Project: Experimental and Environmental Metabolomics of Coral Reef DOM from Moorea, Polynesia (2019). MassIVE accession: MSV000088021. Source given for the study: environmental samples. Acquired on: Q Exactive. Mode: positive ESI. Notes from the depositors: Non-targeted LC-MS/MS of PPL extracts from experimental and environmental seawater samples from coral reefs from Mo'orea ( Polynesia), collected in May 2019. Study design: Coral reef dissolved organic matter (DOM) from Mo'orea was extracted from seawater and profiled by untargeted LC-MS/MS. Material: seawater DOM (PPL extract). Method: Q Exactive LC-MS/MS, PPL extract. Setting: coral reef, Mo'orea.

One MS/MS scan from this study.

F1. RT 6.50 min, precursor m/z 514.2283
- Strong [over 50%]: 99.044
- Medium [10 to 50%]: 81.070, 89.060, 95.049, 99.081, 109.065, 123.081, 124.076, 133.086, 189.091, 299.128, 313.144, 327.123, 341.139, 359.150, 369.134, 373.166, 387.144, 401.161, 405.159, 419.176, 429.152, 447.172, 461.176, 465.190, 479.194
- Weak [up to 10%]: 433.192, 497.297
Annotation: Ion C24H36NO11+, likely [M+NH4]+ of C24H32O11; structure open.
Fragment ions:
- 401.161 = C22H25O7+
- 387.144 = C21H23O7+
- 369.134 = C21H21O6+
- 189.091 = C12H13O2+
- 133.086 = C6H13O3+
- 123.081 = C8H11O+
- 109.065 = C7H9O+
- 99.081 = C6H11O+
- 99.044 = C5H7O2+
- 95.049 = C6H7O+
- 89.060 = C4H9O2+
- 81.070 = C6H9+
